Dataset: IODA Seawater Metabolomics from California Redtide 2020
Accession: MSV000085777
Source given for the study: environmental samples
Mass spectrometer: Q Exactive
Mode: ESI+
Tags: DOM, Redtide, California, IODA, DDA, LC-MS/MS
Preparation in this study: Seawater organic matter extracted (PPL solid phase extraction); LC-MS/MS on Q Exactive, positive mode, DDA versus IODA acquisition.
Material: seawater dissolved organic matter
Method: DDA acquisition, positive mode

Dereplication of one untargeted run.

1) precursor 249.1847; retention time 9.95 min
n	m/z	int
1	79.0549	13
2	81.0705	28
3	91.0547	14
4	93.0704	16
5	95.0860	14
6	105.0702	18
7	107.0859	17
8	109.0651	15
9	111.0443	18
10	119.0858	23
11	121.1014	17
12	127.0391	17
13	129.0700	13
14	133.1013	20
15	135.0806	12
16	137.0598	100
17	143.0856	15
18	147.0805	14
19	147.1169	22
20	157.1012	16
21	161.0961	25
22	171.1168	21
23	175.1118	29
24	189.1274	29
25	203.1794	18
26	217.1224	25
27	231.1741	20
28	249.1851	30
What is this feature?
Composition C16H25O2+; not identified further. Estimated probability 0.99.
Peaks:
m/z 79.0549 C6H7+ (loss of C10H18O2)
m/z 81.0705 C6H9+ (loss of C10H16O2)
m/z 91.0547 C7H7+ (loss of C9H18O2)
m/z 93.0704 C7H9+ (loss of C9H16O2)
m/z 95.0860 C7H11+ (loss of C9H14O2)
m/z 105.0702 C8H9+ (loss of C8H16O2)
m/z 107.0859 C8H11+ (loss of C8H14O2)
m/z 109.0651 C7H9O+ (loss of C9H16O)
m/z 111.0443 C6H7O2+ (loss of C10H18)
m/z 119.0858 C9H11+ (loss of C7H14O2)
m/z 121.1014 C9H13+ (loss of C7H12O2)
m/z 129.0700 C10H9+ (loss of C6H16O2)
m/z 133.1013 C10H13+ (loss of C6H12O2)
m/z 135.0806 C9H11O+ (loss of C7H14O)
m/z 137.0598 C8H9O2+ (loss of C8H16)
m/z 147.0805 C10H11O+ (loss of C6H14O)
m/z 147.1169 C11H15+ (loss of C5H10O2)
m/z 161.0961 C11H13O+ (loss of C5H12O)
m/z 171.1168 C13H15+ (loss of C3H10O2)
m/z 175.1118 C12H15O+ (loss of C4H10O)
m/z 189.1274 C13H17O+ (loss of C3H8O)
m/z 203.1794 C15H23+ (loss of CH2O2)
m/z 231.1741 C16H23O+ (loss of H2O)
m/z 249.1851 C16H25O2+ (precursor)

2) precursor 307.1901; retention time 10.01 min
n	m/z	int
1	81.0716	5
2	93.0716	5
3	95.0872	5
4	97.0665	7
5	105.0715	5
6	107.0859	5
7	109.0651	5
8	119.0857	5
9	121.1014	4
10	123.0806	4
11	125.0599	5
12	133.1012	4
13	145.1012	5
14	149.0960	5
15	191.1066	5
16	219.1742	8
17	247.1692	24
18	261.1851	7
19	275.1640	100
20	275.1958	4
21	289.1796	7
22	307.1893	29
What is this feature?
Composition C18H27O4+; not identified further. Estimated probability 0.99.
Peaks:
m/z 107.0859 C8H11+
m/z 109.0651 C7H9O+ (loss of C11H18O3)
m/z 119.0857 C9H11+ (loss of C9H16O4)
m/z 121.1014 C9H13+ (loss of C9H14O4)
m/z 123.0806 C8H11O+ (loss of C10H16O3)
m/z 125.0599 C7H9O2+ (loss of C11H18O2)
m/z 133.1012 C10H13+ (loss of C8H14O4)
m/z 145.1012 C11H13+ (loss of C7H14O4)
m/z 149.0960 C10H13O+ (loss of C8H14O3)
m/z 191.1066 C12H15O2+ (loss of C6H12O2)
m/z 219.1742 C15H23O+ (loss of C3H4O3)
m/z 247.1692 C16H23O2+ (loss of C2H4O2)
m/z 261.1851 C17H25O2+ (loss of CH2O2)
m/z 275.1640 C17H23O3+ (loss of CH4O)
m/z 289.1796 C18H25O3+ (loss of H2O)
m/z 307.1893 C18H27O4+ (precursor)

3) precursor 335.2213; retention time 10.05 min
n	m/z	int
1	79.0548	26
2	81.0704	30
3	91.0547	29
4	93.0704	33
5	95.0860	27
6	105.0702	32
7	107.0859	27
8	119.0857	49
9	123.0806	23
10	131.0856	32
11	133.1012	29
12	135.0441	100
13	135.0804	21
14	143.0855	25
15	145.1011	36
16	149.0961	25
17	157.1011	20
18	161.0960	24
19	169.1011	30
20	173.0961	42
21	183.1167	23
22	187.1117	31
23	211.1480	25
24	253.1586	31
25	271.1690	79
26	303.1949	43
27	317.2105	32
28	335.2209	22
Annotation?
C20H31O4+; most likely C20H30O4 as [M+H]+. No structure assigned. Estimated probability 0.82.
Structure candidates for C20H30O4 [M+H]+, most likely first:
11% dimethyl octadeca-4,14-diynedioate, COC(=O)CCC#CCCCCCCCCC#CCCC(=O)OC
89% other
Peaks:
m/z 79.0548 C6H7+
m/z 81.0704 C6H9+
m/z 91.0547 C7H7+
m/z 93.0704 C7H9+
m/z 95.0860 C7H11+
m/z 105.0702 C8H9+
m/z 107.0859 C8H11+
m/z 119.0857 C9H11+
m/z 123.0806 C8H11O+
m/z 131.0856 C10H11+
m/z 133.1012 C10H13+
m/z 135.0441 C8H7O2+
m/z 135.0804 C9H11O+
m/z 143.0855 C11H11+ (loss of C9H20O4)
m/z 145.1011 C11H13+ (loss of C9H18O4)
m/z 149.0961 C10H13O+ (loss of C10H18O3)
m/z 157.1011 C12H13+ (loss of C8H18O4)
m/z 161.0960 C11H13O+ (loss of C9H18O3)
m/z 169.1011 C13H13+ (loss of C7H18O4)
m/z 173.0961 C12H13O+ (loss of C8H18O3)
m/z 183.1167 C14H15+ (loss of C6H16O4)
m/z 187.1117 C13H15O+ (loss of C7H16O3)
m/z 253.1586 C18H21O+ (loss of C2H10O3)
m/z 271.1690 C18H23O2+ (loss of C2H8O2)
m/z 317.2105 C20H29O3+ (loss of H2O)
m/z 335.2209 C20H31O4+ (precursor)

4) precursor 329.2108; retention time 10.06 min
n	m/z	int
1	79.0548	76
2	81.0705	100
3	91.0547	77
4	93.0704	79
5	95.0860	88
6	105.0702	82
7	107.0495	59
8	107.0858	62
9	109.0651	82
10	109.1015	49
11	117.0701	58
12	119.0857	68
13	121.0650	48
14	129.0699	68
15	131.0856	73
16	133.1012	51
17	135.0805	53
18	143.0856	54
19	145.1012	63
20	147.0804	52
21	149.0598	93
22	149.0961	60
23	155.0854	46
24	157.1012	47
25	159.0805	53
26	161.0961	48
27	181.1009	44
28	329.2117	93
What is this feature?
Composition C21H29O3+; not identified further. Estimated probability 1.00.
Peaks:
m/z 79.0548 C6H7+
m/z 81.0705 C6H9+
m/z 91.0547 C7H7+
m/z 93.0704 C7H9+
m/z 95.0860 C7H11+
m/z 105.0702 C8H9+
m/z 107.0495 C7H7O+
m/z 107.0858 C8H11+
m/z 109.0651 C7H9O+
m/z 109.1015 C8H13+
m/z 117.0701 C9H9+
m/z 119.0857 C9H11+
m/z 121.0650 C8H9O+
m/z 129.0699 C10H9+
m/z 131.0856 C10H11+ (loss of C11H18O3)
m/z 133.1012 C10H13+ (loss of C11H16O3)
m/z 135.0805 C9H11O+ (loss of C12H18O2)
m/z 143.0856 C11H11+ (loss of C10H18O3)
m/z 145.1012 C11H13+ (loss of C10H16O3)
m/z 147.0804 C10H11O+ (loss of C11H18O2)
m/z 149.0598 C9H9O2+ (loss of C12H20O)
m/z 149.0961 C10H13O+ (loss of C11H16O2)
m/z 155.0854 C12H11+ (loss of C9H18O3)
m/z 157.1012 C12H13+ (loss of C9H16O3)
m/z 159.0805 C11H11O+ (loss of C10H18O2)
m/z 161.0961 C11H13O+ (loss of C10H16O2)
m/z 181.1009 C14H13+ (loss of C7H16O3)
m/z 329.2117 C21H29O3+ (precursor)

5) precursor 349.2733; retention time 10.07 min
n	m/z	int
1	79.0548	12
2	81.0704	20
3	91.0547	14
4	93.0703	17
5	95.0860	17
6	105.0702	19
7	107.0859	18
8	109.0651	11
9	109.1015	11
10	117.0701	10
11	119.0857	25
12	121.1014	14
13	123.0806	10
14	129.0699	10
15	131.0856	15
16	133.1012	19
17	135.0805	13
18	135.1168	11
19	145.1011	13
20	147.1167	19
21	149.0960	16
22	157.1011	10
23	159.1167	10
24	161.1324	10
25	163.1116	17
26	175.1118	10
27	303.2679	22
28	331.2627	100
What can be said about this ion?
Composition C22H37O3+; not identified further. Estimated probability 1.00.
Structure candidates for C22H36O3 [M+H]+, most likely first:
6% CC=Cc1oc(CCCCCCCCCCCCC(=O)O)c(C)c1C (in silico)
6% CCCC=Cc1oc(CCCCCCCCCCC(=O)O)c(C)c1C
88% other
Peaks:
m/z 79.0548 C6H7+
m/z 81.0704 C6H9+
m/z 91.0547 C7H7+
m/z 93.0703 C7H9+
m/z 95.0860 C7H11+
m/z 105.0702 C8H9+
m/z 107.0859 C8H11+
m/z 109.0651 C7H9O+
m/z 109.1015 C8H13+
m/z 117.0701 C9H9+
m/z 119.0857 C9H11+
m/z 121.1014 C9H13+
m/z 123.0806 C8H11O+
m/z 129.0699 C10H9+
m/z 131.0856 C10H11+
m/z 133.1012 C10H13+
m/z 135.0805 C9H11O+
m/z 135.1168 C10H15+
m/z 145.1011 C11H13+
m/z 147.1167 C11H15+
m/z 149.0960 C10H13O+
m/z 157.1011 C12H13+ (loss of C10H24O3)
m/z 159.1167 C12H15+ (loss of C10H22O3)
m/z 161.1324 C12H17+ (loss of C10H20O3)
m/z 163.1116 C11H15O+ (loss of C11H22O2)
m/z 175.1118 C12H15O+ (loss of C10H22O2)
m/z 303.2679 C21H35O+ (loss of CH2O2)
m/z 331.2627 C22H35O2+ (loss of H2O)

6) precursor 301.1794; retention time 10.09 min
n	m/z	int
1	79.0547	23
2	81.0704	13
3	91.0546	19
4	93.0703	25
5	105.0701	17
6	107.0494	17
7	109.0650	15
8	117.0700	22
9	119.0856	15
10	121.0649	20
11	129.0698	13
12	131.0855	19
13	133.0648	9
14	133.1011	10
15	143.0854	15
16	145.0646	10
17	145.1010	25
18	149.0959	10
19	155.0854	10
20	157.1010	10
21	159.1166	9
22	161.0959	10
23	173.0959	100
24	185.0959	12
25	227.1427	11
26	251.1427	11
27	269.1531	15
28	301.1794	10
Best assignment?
Composition C19H25O3+; not identified further. Estimated probability 1.00.
Peaks:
m/z 79.0547 C6H7+
m/z 81.0704 C6H9+
m/z 91.0546 C7H7+
m/z 93.0703 C7H9+
m/z 105.0701 C8H9+ (loss of C11H16O3)
m/z 107.0494 C7H7O+ (loss of C12H18O2)
m/z 109.0650 C7H9O+ (loss of C12H16O2)
m/z 117.0700 C9H9+ (loss of C10H16O3)
m/z 119.0856 C9H11+ (loss of C10H14O3)
m/z 121.0649 C8H9O+ (loss of C11H16O2)
m/z 129.0698 C10H9+ (loss of C9H16O3)
m/z 131.0855 C10H11+ (loss of C9H14O3)
m/z 133.0648 C9H9O+ (loss of C10H16O2)
m/z 133.1011 C10H13+ (loss of C9H12O3)
m/z 143.0854 C11H11+ (loss of C8H14O3)
m/z 145.0646 C10H9O+ (loss of C9H16O2)
m/z 145.1010 C11H13+ (loss of C8H12O3)
m/z 149.0959 C10H13O+ (loss of C9H12O2)
m/z 155.0854 C12H11+ (loss of C7H14O3)
m/z 157.1010 C12H13+ (loss of C7H12O3)
m/z 159.1166 C12H15+ (loss of C7H10O3)
m/z 161.0959 C11H13O+ (loss of C8H12O2)
m/z 173.0959 C12H13O+ (loss of C7H12O2)
m/z 185.0959 C13H13O+ (loss of C6H12O2)
m/z 227.1427 C16H19O+ (loss of C3H6O2)
m/z 251.1427 C18H19O+ (loss of CH6O2)
m/z 269.1531 C18H21O2+ (loss of CH4O)
m/z 301.1794 C19H25O3+ (precursor)

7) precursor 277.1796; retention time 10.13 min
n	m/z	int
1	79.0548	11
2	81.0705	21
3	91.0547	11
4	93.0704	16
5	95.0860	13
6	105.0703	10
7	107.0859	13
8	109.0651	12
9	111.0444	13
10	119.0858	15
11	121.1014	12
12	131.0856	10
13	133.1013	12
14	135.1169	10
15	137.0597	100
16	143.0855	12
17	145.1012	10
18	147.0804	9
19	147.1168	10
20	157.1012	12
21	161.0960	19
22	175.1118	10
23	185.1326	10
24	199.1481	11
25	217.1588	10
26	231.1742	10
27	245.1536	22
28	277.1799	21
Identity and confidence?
Composition C17H25O3+; not identified further. Estimated probability 1.00.
Peaks:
m/z 79.0548 C6H7+ (loss of C11H18O3)
m/z 81.0705 C6H9+ (loss of C11H16O3)
m/z 91.0547 C7H7+ (loss of C10H18O3)
m/z 93.0704 C7H9+ (loss of C10H16O3)
m/z 95.0860 C7H11+ (loss of C10H14O3)
m/z 105.0703 C8H9+ (loss of C9H16O3)
m/z 107.0859 C8H11+ (loss of C9H14O3)
m/z 109.0651 C7H9O+ (loss of C10H16O2)
m/z 111.0444 C6H7O2+ (loss of C11H18O)
m/z 119.0858 C9H11+ (loss of C8H14O3)
m/z 121.1014 C9H13+ (loss of C8H12O3)
m/z 131.0856 C10H11+ (loss of C7H14O3)
m/z 133.1013 C10H13+ (loss of C7H12O3)
m/z 135.1169 C10H15+ (loss of C7H10O3)
m/z 137.0597 C8H9O2+ (loss of C9H16O)
m/z 143.0855 C11H11+ (loss of C6H14O3)
m/z 145.1012 C11H13+ (loss of C6H12O3)
m/z 147.0804 C10H11O+ (loss of C7H14O2)
m/z 147.1168 C11H15+ (loss of C6H10O3)
m/z 157.1012 C12H13+ (loss of C5H12O3)
m/z 161.0960 C11H13O+ (loss of C6H12O2)
m/z 175.1118 C12H15O+ (loss of C5H10O2)
m/z 185.1326 C14H17+ (loss of C3H8O3)
m/z 199.1481 C15H19+ (loss of C2H6O3)
m/z 217.1588 C15H21O+ (loss of C2H4O2)
m/z 231.1742 C16H23O+ (loss of CH2O2)
m/z 245.1536 C16H21O2+ (loss of CH4O)
m/z 277.1799 C17H25O3+ (precursor)

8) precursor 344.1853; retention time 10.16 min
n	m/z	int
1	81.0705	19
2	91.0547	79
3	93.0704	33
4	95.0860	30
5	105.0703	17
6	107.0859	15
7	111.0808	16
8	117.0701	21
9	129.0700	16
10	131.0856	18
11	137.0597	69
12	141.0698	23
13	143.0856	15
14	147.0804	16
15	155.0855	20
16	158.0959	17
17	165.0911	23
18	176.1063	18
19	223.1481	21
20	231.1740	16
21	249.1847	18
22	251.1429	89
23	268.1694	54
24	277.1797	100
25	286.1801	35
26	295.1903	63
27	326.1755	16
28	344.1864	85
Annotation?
Composition C20H26NO4+; not identified further. Estimated probability 0.98.
Peaks:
m/z 81.0705 C6H9+
m/z 91.0547 C7H7+
m/z 93.0704 C7H9+
m/z 95.0860 C7H11+
m/z 105.0703 C8H9+
m/z 107.0859 C8H11+
m/z 111.0808 C7H11O+
m/z 117.0701 C9H9+
m/z 129.0700 C10H9+
m/z 131.0856 C10H11+
m/z 137.0597 C8H9O2+
m/z 141.0698 C11H9+
m/z 143.0856 C11H11+
m/z 147.0804 C10H11O+ (loss of C10H15NO3)
m/z 155.0855 C12H11+ (loss of C8H15NO4)
m/z 158.0959 C11H12N+ (loss of C9H14O4)
m/z 165.0911 C10H13O2+ (loss of C10H13NO2)
m/z 223.1481 C17H19+ (loss of C3H7NO4)
m/z 231.1740 C16H23O+ (loss of C4H3NO3)
m/z 251.1429 C18H19O+ (loss of C2H7NO3)
m/z 268.1694 C18H22NO+ (loss of C2H4O3)
m/z 277.1797 C17H25O3+ (loss of C3HNO)
m/z 286.1801 C18H24NO2+ (loss of C2H2O2)
m/z 326.1755 C20H24NO3+ (loss of H2O)
m/z 344.1864 C20H26NO4+ (precursor)

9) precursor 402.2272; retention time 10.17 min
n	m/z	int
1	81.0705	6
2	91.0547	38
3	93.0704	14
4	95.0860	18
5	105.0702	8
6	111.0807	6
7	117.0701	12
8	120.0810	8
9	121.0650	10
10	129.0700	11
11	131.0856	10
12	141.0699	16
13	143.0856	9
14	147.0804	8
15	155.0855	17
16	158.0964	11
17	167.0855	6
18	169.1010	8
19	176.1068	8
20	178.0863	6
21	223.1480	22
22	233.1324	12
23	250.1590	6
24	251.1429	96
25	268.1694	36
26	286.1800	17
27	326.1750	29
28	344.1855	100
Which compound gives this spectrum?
Composition C23H32NO5+; not identified further. Estimated probability 0.95.
Peaks:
m/z 81.0705 C6H9+
m/z 91.0547 C7H7+
m/z 93.0704 C7H9+
m/z 95.0860 C7H11+
m/z 105.0702 C8H9+
m/z 111.0807 C7H11O+
m/z 117.0701 C9H9+
m/z 120.0810 C8H10N+
m/z 121.0650 C8H9O+
m/z 129.0700 C10H9+
m/z 131.0856 C10H11+
m/z 141.0699 C11H9+
m/z 143.0856 C11H11+
m/z 147.0804 C10H11O+
m/z 155.0855 C12H11+
m/z 158.0964 C11H12N+
m/z 167.0855 C13H11+
m/z 169.1010 C13H13+
m/z 176.1068 C11H14NO+
m/z 178.0863 C10H12NO2+
m/z 223.1480 C17H19+ (loss of C6H13NO5)
m/z 250.1590 C18H20N+ (loss of C5H12O5)
m/z 251.1429 C18H19O+ (loss of C5H13NO4)
m/z 268.1694 C18H22NO+ (loss of C5H10O4)
m/z 286.1800 C18H24NO2+ (loss of C5H8O3)
m/z 326.1750 C20H24NO3+ (loss of C3H8O2)
m/z 344.1855 C20H26NO4+ (loss of C3H6O)

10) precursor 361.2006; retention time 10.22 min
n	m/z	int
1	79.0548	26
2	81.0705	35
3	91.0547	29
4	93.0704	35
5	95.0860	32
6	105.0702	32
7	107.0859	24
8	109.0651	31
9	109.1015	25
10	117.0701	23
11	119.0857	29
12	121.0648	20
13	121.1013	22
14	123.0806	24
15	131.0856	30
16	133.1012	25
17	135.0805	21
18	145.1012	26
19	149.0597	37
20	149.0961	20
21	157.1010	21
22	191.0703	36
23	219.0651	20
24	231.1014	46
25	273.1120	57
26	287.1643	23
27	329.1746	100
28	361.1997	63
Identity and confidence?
Composition C21H29O5+; not identified further. Estimated probability 1.00.
Peaks:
m/z 79.0548 C6H7+
m/z 81.0705 C6H9+
m/z 91.0547 C7H7+
m/z 93.0704 C7H9+
m/z 95.0860 C7H11+
m/z 105.0702 C8H9+
m/z 107.0859 C8H11+
m/z 109.0651 C7H9O+
m/z 109.1015 C8H13+
m/z 117.0701 C9H9+
m/z 119.0857 C9H11+
m/z 121.0648 C8H9O+
m/z 121.1013 C9H13+
m/z 123.0806 C8H11O+
m/z 131.0856 C10H11+
m/z 133.1012 C10H13+
m/z 135.0805 C9H11O+
m/z 145.1012 C11H13+
m/z 149.0597 C9H9O2+
m/z 149.0961 C10H13O+
m/z 157.1010 C12H13+
m/z 191.0703 C11H11O3+ (loss of C10H18O2)
m/z 219.0651 C12H11O4+ (loss of C9H18O)
m/z 231.1014 C14H15O3+ (loss of C7H14O2)
m/z 273.1120 C16H17O4+ (loss of C5H12O)
m/z 287.1643 C18H23O3+ (loss of C3H6O2)
m/z 329.1746 C20H25O4+ (loss of CH4O)
m/z 361.1997 C21H29O5+ (precursor)

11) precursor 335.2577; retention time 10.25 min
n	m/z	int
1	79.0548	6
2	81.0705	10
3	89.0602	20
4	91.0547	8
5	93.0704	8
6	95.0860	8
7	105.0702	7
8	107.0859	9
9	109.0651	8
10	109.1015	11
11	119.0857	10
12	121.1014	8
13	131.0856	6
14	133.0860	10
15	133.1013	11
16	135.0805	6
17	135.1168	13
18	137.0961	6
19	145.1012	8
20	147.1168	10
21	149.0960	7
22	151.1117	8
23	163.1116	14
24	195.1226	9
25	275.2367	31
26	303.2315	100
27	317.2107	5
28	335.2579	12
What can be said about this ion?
Composition C21H35O3+; not identified further. Estimated probability 1.00.
Peaks:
m/z 79.0548 C6H7+
m/z 81.0705 C6H9+
m/z 91.0547 C7H7+
m/z 93.0704 C7H9+
m/z 95.0860 C7H11+
m/z 105.0702 C8H9+
m/z 107.0859 C8H11+
m/z 109.0651 C7H9O+
m/z 109.1015 C8H13+
m/z 119.0857 C9H11+
m/z 121.1014 C9H13+
m/z 131.0856 C10H11+
m/z 133.1013 C10H13+
m/z 135.0805 C9H11O+
m/z 135.1168 C10H15+
m/z 137.0961 C9H13O+ (loss of C12H22O2)
m/z 145.1012 C11H13+ (loss of C10H22O3)
m/z 147.1168 C11H15+ (loss of C10H20O3)
m/z 149.0960 C10H13O+ (loss of C11H22O2)
m/z 151.1117 C10H15O+ (loss of C11H20O2)
m/z 163.1116 C11H15O+ (loss of C10H20O2)
m/z 275.2367 C19H31O+ (loss of C2H4O2)
m/z 303.2315 C20H31O2+ (loss of CH4O)
m/z 335.2579 C21H35O3+ (precursor)

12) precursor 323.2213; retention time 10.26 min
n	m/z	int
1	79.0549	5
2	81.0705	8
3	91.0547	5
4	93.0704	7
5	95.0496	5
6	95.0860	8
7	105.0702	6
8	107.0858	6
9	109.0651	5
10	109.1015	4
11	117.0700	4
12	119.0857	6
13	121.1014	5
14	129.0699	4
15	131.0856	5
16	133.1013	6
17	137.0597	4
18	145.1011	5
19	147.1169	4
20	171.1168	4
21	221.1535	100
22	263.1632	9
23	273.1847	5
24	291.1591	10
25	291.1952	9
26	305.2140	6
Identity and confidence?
Composition C19H31O4+; not identified further. Estimated probability 1.00.
Peaks:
m/z 79.0549 C6H7+
m/z 81.0705 C6H9+
m/z 91.0547 C7H7+
m/z 93.0704 C7H9+
m/z 95.0496 C6H7O+
m/z 95.0860 C7H11+
m/z 105.0702 C8H9+
m/z 107.0858 C8H11+
m/z 109.0651 C7H9O+
m/z 109.1015 C8H13+
m/z 117.0700 C9H9+
m/z 119.0857 C9H11+
m/z 121.1014 C9H13+
m/z 129.0699 C10H9+ (loss of C9H22O4)
m/z 131.0856 C10H11+ (loss of C9H20O4)
m/z 133.1013 C10H13+ (loss of C9H18O4)
m/z 137.0597 C8H9O2+ (loss of C11H22O2)
m/z 145.1011 C11H13+ (loss of C8H18O4)
m/z 147.1169 C11H15+ (loss of C8H16O4)
m/z 171.1168 C13H15+ (loss of C6H16O4)
m/z 221.1535 C14H21O2+ (loss of C5H10O2)
m/z 273.1847 C18H25O2+ (loss of CH6O2)
m/z 291.1952 C18H27O3+ (loss of CH4O)

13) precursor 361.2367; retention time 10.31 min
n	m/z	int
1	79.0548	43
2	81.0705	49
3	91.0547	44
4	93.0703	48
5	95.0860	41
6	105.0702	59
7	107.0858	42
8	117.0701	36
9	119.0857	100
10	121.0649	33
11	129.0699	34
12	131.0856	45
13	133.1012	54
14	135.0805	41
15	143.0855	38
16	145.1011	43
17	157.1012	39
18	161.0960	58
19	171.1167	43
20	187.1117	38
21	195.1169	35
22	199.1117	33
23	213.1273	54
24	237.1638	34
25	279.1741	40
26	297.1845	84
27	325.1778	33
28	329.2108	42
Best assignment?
C22H33O4+; most likely C22H32O4 as [M+H]+. No structure assigned. Estimated probability 0.78.
Peaks:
m/z 79.0548 C6H7+
m/z 81.0705 C6H9+
m/z 91.0547 C7H7+
m/z 93.0703 C7H9+
m/z 95.0860 C7H11+
m/z 105.0702 C8H9+
m/z 107.0858 C8H11+
m/z 117.0701 C9H9+
m/z 119.0857 C9H11+
m/z 121.0649 C8H9O+
m/z 129.0699 C10H9+
m/z 131.0856 C10H11+
m/z 133.1012 C10H13+
m/z 135.0805 C9H11O+
m/z 143.0855 C11H11+
m/z 145.1011 C11H13+
m/z 157.1012 C12H13+
m/z 161.0960 C11H13O+
m/z 171.1167 C13H15+ (loss of C9H18O4)
m/z 187.1117 C13H15O+ (loss of C9H18O3)
m/z 195.1169 C15H15+ (loss of C7H18O4)
m/z 199.1117 C14H15O+ (loss of C8H18O3)
m/z 213.1273 C15H17O+ (loss of C7H16O3)
m/z 279.1741 C20H23O+ (loss of C2H10O3)
m/z 297.1845 C20H25O2+ (loss of C2H8O2)
m/z 329.2108 C21H29O3+ (loss of CH4O)

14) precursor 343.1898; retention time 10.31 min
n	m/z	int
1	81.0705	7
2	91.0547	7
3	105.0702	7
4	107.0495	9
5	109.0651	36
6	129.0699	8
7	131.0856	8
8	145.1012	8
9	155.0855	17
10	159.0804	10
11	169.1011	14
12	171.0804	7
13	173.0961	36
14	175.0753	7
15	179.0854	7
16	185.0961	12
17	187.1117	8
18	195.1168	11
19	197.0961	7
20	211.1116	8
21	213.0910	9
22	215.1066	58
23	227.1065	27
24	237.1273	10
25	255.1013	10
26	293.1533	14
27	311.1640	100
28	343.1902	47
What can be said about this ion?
Composition C21H27O4+; not identified further. Estimated probability 1.00.
Peaks:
m/z 81.0705 C6H9+
m/z 91.0547 C7H7+
m/z 105.0702 C8H9+
m/z 107.0495 C7H7O+
m/z 109.0651 C7H9O+
m/z 129.0699 C10H9+
m/z 131.0856 C10H11+
m/z 145.1012 C11H13+ (loss of C10H14O4)
m/z 155.0855 C12H11+ (loss of C9H16O4)
m/z 159.0804 C11H11O+ (loss of C10H16O3)
m/z 169.1011 C13H13+ (loss of C8H14O4)
m/z 171.0804 C12H11O+ (loss of C9H16O3)
m/z 173.0961 C12H13O+ (loss of C9H14O3)
m/z 175.0753 C11H11O2+ (loss of C10H16O2)
m/z 179.0854 C14H11+ (loss of C7H16O4)
m/z 185.0961 C13H13O+ (loss of C8H14O3)
m/z 187.1117 C13H15O+ (loss of C8H12O3)
m/z 195.1168 C15H15+ (loss of C6H12O4)
m/z 197.0961 C14H13O+ (loss of C7H14O3)
m/z 211.1116 C15H15O+ (loss of C6H12O3)
m/z 213.0910 C14H13O2+ (loss of C7H14O2)
m/z 215.1066 C14H15O2+ (loss of C7H12O2)
m/z 227.1065 C15H15O2+ (loss of C6H12O2)
m/z 237.1273 C17H17O+ (loss of C4H10O3)
m/z 255.1013 C16H15O3+ (loss of C5H12O)
m/z 293.1533 C20H21O2+ (loss of CH6O2)
m/z 311.1640 C20H23O3+ (loss of CH4O)
m/z 343.1902 C21H27O4+ (precursor)

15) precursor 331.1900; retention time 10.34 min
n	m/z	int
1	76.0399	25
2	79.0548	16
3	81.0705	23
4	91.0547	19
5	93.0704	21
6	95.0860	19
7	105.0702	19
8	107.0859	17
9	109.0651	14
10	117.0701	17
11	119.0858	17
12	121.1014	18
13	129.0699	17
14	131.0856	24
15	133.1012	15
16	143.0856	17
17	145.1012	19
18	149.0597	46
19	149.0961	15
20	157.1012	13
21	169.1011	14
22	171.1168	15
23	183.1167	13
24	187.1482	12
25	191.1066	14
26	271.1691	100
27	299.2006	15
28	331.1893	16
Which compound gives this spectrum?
Composition C20H27O4+; not identified further. Estimated probability 0.99.
Peaks:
m/z 79.0548 C6H7+
m/z 81.0705 C6H9+
m/z 91.0547 C7H7+
m/z 93.0704 C7H9+
m/z 95.0860 C7H11+
m/z 105.0702 C8H9+
m/z 107.0859 C8H11+
m/z 109.0651 C7H9O+
m/z 117.0701 C9H9+
m/z 119.0858 C9H11+
m/z 121.1014 C9H13+
m/z 129.0699 C10H9+
m/z 131.0856 C10H11+
m/z 133.1012 C10H13+ (loss of C10H14O4)
m/z 143.0856 C11H11+ (loss of C9H16O4)
m/z 145.1012 C11H13+ (loss of C9H14O4)
m/z 149.0597 C9H9O2+ (loss of C11H18O2)
m/z 149.0961 C10H13O+ (loss of C10H14O3)
m/z 157.1012 C12H13+ (loss of C8H14O4)
m/z 169.1011 C13H13+ (loss of C7H14O4)
m/z 171.1168 C13H15+ (loss of C7H12O4)
m/z 183.1167 C14H15+ (loss of C6H12O4)
m/z 187.1482 C14H19+ (loss of C6H8O4)
m/z 191.1066 C12H15O2+ (loss of C8H12O2)
m/z 271.1691 C18H23O2+ (loss of C2H4O2)
m/z 331.1893 C20H27O4+ (precursor)

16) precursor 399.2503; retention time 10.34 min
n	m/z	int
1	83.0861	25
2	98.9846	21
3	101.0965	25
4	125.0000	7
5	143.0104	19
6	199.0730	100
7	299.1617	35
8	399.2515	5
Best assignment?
Tentative: Tri(butoxyethyl)phosphate (C18H39O7P, [M+H]+), CCCCOCCOP(=O)(OCCOCCCC)OCCOCCCC, or a close isomer.
Peaks:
m/z 83.0861 C6H11+
m/z 98.9846 H4O4P+
m/z 101.0965 C6H13O+
m/z 125.0000 C2H6O4P+
m/z 143.0104 C2H8O5P+
m/z 199.0730 C6H16O5P+
m/z 299.1617 C12H28O6P+ (loss of C6H12O)
m/z 399.2515 C18H40O7P+ (precursor)

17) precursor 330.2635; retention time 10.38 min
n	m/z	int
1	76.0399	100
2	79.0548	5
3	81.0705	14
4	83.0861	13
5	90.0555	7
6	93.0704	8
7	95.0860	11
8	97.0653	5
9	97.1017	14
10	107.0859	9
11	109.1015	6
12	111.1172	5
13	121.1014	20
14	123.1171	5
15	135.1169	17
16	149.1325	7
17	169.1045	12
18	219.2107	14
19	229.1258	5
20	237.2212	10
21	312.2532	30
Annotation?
3-hydroxyhexadecanoyl glycine, C18H35NO4, [M+H]+, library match (level 2). SMILES CCCCCCCCCCCCCC(O)CC(=O)NCC(=O)O The spectrum does not place double bonds or branches.
Peaks:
m/z 76.0399 C2H6NO2+
m/z 79.0548 C6H7+
m/z 81.0705 C6H9+
m/z 83.0861 C6H11+
m/z 93.0704 C7H9+
m/z 95.0860 C7H11+
m/z 97.0653 C6H9O+
m/z 97.1017 C7H13+
m/z 107.0859 C8H11+
m/z 109.1015 C8H13+
m/z 111.1172 C8H15+
m/z 121.1014 C9H13+
m/z 123.1171 C9H15+
m/z 135.1169 C10H15+ (loss of C8H21NO4)
m/z 149.1325 C11H17+ (loss of C7H19NO4)
m/z 219.2107 C16H27+ (loss of C2H9NO4)
m/z 237.2212 C16H29O+ (loss of C2H7NO3)
m/z 312.2532 C18H34NO3+ (loss of H2O)

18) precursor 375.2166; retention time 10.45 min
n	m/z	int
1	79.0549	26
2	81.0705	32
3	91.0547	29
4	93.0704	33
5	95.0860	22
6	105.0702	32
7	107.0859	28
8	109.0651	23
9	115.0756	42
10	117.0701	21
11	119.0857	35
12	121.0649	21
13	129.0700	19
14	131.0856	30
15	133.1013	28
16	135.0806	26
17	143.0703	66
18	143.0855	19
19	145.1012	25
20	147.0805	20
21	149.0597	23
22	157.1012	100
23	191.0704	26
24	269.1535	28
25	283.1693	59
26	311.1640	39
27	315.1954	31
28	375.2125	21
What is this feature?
Composition C22H31O5+; not identified further. Estimated probability 1.00.
Peaks:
m/z 79.0549 C6H7+
m/z 81.0705 C6H9+
m/z 91.0547 C7H7+
m/z 93.0704 C7H9+
m/z 95.0860 C7H11+
m/z 105.0702 C8H9+
m/z 107.0859 C8H11+
m/z 109.0651 C7H9O+
m/z 115.0756 C6H11O2+
m/z 117.0701 C9H9+
m/z 119.0857 C9H11+
m/z 121.0649 C8H9O+
m/z 129.0700 C10H9+
m/z 131.0856 C10H11+
m/z 133.1013 C10H13+
m/z 135.0806 C9H11O+
m/z 143.0703 C7H11O3+
m/z 143.0855 C11H11+
m/z 145.1012 C11H13+
m/z 147.0805 C10H11O+
m/z 149.0597 C9H9O2+
m/z 157.1012 C12H13+
m/z 191.0704 C11H11O3+ (loss of C11H20O2)
m/z 269.1535 C18H21O2+ (loss of C4H10O3)
m/z 283.1693 C19H23O2+ (loss of C3H8O3)
m/z 311.1640 C20H23O3+ (loss of C2H8O2)
m/z 315.1954 C20H27O3+ (loss of C2H4O2)

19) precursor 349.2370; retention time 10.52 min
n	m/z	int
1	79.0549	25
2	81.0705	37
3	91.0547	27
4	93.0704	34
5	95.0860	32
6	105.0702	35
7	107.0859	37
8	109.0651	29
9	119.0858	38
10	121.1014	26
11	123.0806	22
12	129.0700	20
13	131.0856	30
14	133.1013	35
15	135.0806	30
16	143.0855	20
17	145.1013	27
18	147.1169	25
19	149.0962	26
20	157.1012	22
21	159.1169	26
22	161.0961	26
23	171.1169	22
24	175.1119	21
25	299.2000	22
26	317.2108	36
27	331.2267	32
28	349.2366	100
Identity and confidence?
Composition C21H33O4+; not identified further. Estimated probability 1.00.
Peaks:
m/z 79.0549 C6H7+
m/z 81.0705 C6H9+
m/z 91.0547 C7H7+
m/z 93.0704 C7H9+
m/z 95.0860 C7H11+
m/z 105.0702 C8H9+
m/z 107.0859 C8H11+
m/z 109.0651 C7H9O+
m/z 119.0858 C9H11+
m/z 121.1014 C9H13+
m/z 123.0806 C8H11O+
m/z 129.0700 C10H9+
m/z 131.0856 C10H11+
m/z 133.1013 C10H13+
m/z 135.0806 C9H11O+
m/z 143.0855 C11H11+
m/z 145.1013 C11H13+
m/z 147.1169 C11H15+
m/z 149.0962 C10H13O+
m/z 157.1012 C12H13+ (loss of C9H20O4)
m/z 159.1169 C12H15+ (loss of C9H18O4)
m/z 161.0961 C11H13O+ (loss of C10H20O3)
m/z 171.1169 C13H15+ (loss of C8H18O4)
m/z 175.1119 C12H15O+ (loss of C9H18O3)
m/z 317.2108 C20H29O3+ (loss of CH4O)
m/z 331.2267 C21H31O3+ (loss of H2O)
m/z 349.2366 C21H33O4+ (precursor)

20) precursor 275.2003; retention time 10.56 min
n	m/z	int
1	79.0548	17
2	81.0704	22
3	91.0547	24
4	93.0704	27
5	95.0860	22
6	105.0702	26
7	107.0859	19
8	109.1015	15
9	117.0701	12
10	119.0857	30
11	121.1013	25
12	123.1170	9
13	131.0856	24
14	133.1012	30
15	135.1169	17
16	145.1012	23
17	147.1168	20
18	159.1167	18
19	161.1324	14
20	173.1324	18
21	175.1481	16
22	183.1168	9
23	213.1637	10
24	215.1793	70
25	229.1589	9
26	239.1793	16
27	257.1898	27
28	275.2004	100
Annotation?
Composition C18H27O2+; not identified further. Estimated probability 1.00.
Peaks:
m/z 79.0548 C6H7+ (loss of C12H20O2)
m/z 81.0704 C6H9+ (loss of C12H18O2)
m/z 91.0547 C7H7+ (loss of C11H20O2)
m/z 93.0704 C7H9+ (loss of C11H18O2)
m/z 95.0860 C7H11+ (loss of C11H16O2)
m/z 105.0702 C8H9+ (loss of C10H18O2)
m/z 107.0859 C8H11+ (loss of C10H16O2)
m/z 109.1015 C8H13+ (loss of C10H14O2)
m/z 117.0701 C9H9+ (loss of C9H18O2)
m/z 119.0857 C9H11+ (loss of C9H16O2)
m/z 121.1013 C9H13+ (loss of C9H14O2)
m/z 123.1170 C9H15+ (loss of C9H12O2)
m/z 131.0856 C10H11+ (loss of C8H16O2)
m/z 133.1012 C10H13+ (loss of C8H14O2)
m/z 135.1169 C10H15+ (loss of C8H12O2)
m/z 145.1012 C11H13+ (loss of C7H14O2)
m/z 147.1168 C11H15+ (loss of C7H12O2)
m/z 159.1167 C12H15+ (loss of C6H12O2)
m/z 161.1324 C12H17+ (loss of C6H10O2)
m/z 173.1324 C13H17+ (loss of C5H10O2)
m/z 175.1481 C13H19+ (loss of C5H8O2)
m/z 213.1637 C16H21+ (loss of C2H6O2)
m/z 215.1793 C16H23+ (loss of C2H4O2)
m/z 229.1589 C16H21O+ (loss of C2H6O)
m/z 239.1793 C18H23+ (loss of 2 H2O)
m/z 257.1898 C18H25O+ (loss of H2O)
m/z 275.2004 C18H27O2+ (precursor)
